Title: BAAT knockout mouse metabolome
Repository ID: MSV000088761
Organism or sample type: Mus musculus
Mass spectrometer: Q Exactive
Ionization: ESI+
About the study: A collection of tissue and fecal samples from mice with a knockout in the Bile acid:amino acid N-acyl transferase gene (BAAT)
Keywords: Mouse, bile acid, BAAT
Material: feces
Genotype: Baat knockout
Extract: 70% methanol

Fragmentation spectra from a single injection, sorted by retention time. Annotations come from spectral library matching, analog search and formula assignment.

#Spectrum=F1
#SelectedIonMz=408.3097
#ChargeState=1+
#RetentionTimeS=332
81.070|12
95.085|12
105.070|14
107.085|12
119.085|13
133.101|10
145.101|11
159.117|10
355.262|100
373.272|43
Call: Ion formula C24H42NO4+; adduct and structure open. Class: Steroids and steroid derivatives. Confidence 1.00.
Peak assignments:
373.272: C24H37O3+ loss of H2O + NH3
355.262: C24H35O2+ loss of 2 H2O + NH3
159.117: C12H15+
145.101: C11H13+
133.101: C10H13+
119.085: C9H11+
107.085: C8H11+
105.070: C8H9+
95.085: C7H11+
81.070: C6H9+

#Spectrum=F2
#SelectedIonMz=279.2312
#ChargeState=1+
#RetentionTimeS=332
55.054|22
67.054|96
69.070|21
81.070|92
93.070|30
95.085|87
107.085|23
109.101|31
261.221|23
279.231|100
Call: Ion formula C18H31O2+; adduct and structure open. Class: Fatty Acyls. Confidence 1.00.
Peak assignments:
279.231: C18H31O2+ (precursor)
261.221: C18H29O+ loss of H2O
109.101: C8H13+ loss of C10H18O2
107.085: C8H11+ loss of C10H20O2
95.085: C7H11+ loss of C11H20O2
93.070: C7H9+ loss of C11H22O2
81.070: C6H9+ loss of C12H22O2
69.070: C5H9+
67.054: C5H7+
55.054: C4H7+

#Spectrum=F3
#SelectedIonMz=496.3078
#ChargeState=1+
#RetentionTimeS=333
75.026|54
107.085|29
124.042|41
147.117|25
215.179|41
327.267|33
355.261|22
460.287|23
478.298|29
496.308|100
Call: Ion formula C27H46NO5S+; adduct and structure open. Class: Steroids and steroid derivatives. Confidence 0.99.
Peak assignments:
496.308: C27H46NO5S+ (precursor)
478.298: C27H44NO4S+ loss of H2O
460.287: C27H42NO3S+ loss of 2 H2O
355.261: C24H35O2+ loss of C3H11NO3S
327.267: C23H35O+ loss of C4H11NO4S
215.179: C16H23+
147.117: C11H15+
124.042: C3H10NO2S+
107.085: C8H11+
75.026: C3H7S+

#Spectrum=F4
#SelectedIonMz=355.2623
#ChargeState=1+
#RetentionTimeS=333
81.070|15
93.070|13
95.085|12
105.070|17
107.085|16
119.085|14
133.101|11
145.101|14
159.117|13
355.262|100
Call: Ion formula C24H35O2+; adduct and structure open. Class: Steroids and steroid derivatives. Possibly formed in the source. Confidence 1.00.
Peak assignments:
355.262: C24H35O2+ (precursor)
159.117: C12H15+ loss of C12H20O2
145.101: C11H13+
133.101: C10H13+
119.085: C9H11+
107.085: C8H11+
105.070: C8H9+
95.085: C7H11+
93.070: C7H9+
81.070: C6H9+

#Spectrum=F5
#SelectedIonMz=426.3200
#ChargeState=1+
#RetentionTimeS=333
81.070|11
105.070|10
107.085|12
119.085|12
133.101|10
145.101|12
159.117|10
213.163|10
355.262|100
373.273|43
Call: [M+NH4]+ of cholic acid (C24H40O5); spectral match. CC(CCC(=O)O)C1CCC2C3C(O)CC4CC(O)CCC4(C)C3CC(O)C12C. (Lipids and lipid-like molecules / Steroids and steroid derivatives).
Peak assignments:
373.273: C24H37O3+ loss of 2 H2O + NH3
355.262: C24H35O2+ loss of H9NO3
213.163: C16H21+
159.117: C12H15+
145.101: C11H13+
133.101: C10H13+
119.085: C9H11+
107.085: C8H11+
105.070: C8H9+
81.070: C6H9+

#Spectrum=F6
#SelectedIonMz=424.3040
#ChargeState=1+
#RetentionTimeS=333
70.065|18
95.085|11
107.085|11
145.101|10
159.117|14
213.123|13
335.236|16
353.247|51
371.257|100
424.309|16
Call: Ion formula C24H42NO5+; adduct and structure open. Class: Steroids and steroid derivatives. Confidence 1.00.
Peak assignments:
424.309: C24H42NO5+ (precursor)
371.257: C24H35O3+ loss of 2 H2O + NH3
353.247: C24H33O2+ loss of H9NO3
335.236: C24H31O+ loss of H11NO4
159.117: C12H15+
145.101: C11H13+
107.085: C8H11+
95.085: C7H11+

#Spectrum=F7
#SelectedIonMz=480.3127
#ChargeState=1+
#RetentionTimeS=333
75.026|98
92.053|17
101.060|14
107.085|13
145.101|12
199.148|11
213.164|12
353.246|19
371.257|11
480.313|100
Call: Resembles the [M+H]+ spectrum of a known compound (CSCCNC1CCC2(C)C(C1)CC(O)C1C2CC(O)C2(C)C(C(C)CCC(=O)O)CCC12, m/z 482.3299); the precursor differs by -H2. (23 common, 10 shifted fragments) Ion C27H46NO4S+, neutral C27H45NO4S. Likely change: two fewer hydrogens (one more ring or double bond). The scaffold is a hypothesis.
Peak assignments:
480.313: C27H46NO4S+ (precursor)
353.246: C24H33O2+ loss of C3H13NO2S
213.164: C16H21+
199.148: C15H19+
145.101: C11H13+
107.085: C8H11+
92.053: C3H10NS+
75.026: C3H7S+

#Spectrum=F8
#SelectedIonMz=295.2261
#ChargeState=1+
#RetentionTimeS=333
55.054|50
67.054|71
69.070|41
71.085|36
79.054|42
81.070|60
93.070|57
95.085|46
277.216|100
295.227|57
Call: Ion formula C18H31O3+; adduct and structure open. Confidence 1.00.
Peak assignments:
295.227: C18H31O3+ (precursor)
277.216: C18H29O2+ loss of H2O
95.085: C7H11+
93.070: C7H9+
81.070: C6H9+
79.054: C6H7+
71.085: C5H11+
69.070: C5H9+
67.054: C5H7+
55.054: C4H7+

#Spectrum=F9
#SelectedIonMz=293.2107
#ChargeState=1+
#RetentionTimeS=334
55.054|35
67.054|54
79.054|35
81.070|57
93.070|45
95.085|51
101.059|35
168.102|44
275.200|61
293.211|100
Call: Ion formula C18H29O3+; adduct and structure open. Class: Fatty Acyls. Possibly formed in the source. Confidence 1.00.
Peak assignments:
293.211: C18H29O3+ (precursor)
275.200: C18H27O2+ loss of H2O
101.059: C5H9O2+ loss of C13H20O
95.085: C7H11+ loss of C11H18O3
93.070: C7H9+
81.070: C6H9+
79.054: C6H7+
67.054: C5H7+
55.054: C4H7+

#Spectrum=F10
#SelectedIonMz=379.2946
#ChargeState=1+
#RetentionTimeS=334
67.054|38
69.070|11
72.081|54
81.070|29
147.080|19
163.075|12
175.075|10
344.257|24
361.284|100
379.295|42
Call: C22H39N2O3+; most likely C22H38N2O3 as [M+H]+. No structure assigned. Confidence 0.74.
Peak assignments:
379.295: C22H39N2O3+ (precursor)
361.284: C22H37N2O2+ loss of H2O
344.257: C22H34NO2+ loss of H2O + NH3
175.075: C11H11O2+
163.075: C10H11O2+
147.080: C10H11O+
81.070: C6H9+
72.081: C4H10N+
69.070: C5H9+
67.054: C5H7+

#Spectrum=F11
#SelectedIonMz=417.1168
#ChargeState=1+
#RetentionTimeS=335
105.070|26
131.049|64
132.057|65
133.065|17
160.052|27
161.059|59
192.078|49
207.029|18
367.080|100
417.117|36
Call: Level 3: related to the [M+H]+ ion of Cleomiscosin A, COc1cc(C2Oc3c(OC)cc4ccc(=O)oc4c3OC2CO)ccc1O, with +CH2O (+30.0106 Da). 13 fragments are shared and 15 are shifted. Likely C21H20O9, observed as [M+H]+. The scaffold is a hypothesis.
Peak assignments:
417.117: C21H21O9+ (precursor)
367.080: C20H15O7+ loss of CH6O2
207.029: C10H7O5+
192.078: C11H12O3+•
161.059: C10H9O2+
160.052: C10H8O2+•
133.065: C9H9O+
132.057: C9H8O+•
131.049: C9H7O+
105.070: C8H9+

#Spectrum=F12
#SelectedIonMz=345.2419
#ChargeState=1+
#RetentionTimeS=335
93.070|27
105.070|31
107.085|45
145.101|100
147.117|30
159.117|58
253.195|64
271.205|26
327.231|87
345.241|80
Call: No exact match. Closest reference: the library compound, CC1(C(=O)O)CCCC2(C)C1CCC13CC(CCC21)C1(CO)OC31 ([M+H-H2O]+ 317.2111), shifted by +28.0313 (+C2H4). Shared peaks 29, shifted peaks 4. Ion formula C22H33O3+. Treat the relationship as a lead only.
Peak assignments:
345.241: C22H33O3+ (precursor)
327.231: C22H31O2+ loss of H2O
271.205: C19H27O+ loss of C3H6O2
253.195: C19H25+ loss of C3H8O3
159.117: C12H15+ loss of C10H18O3
147.117: C11H15+ loss of C11H18O3
145.101: C11H13+
107.085: C8H11+
105.070: C8H9+
93.070: C7H9+
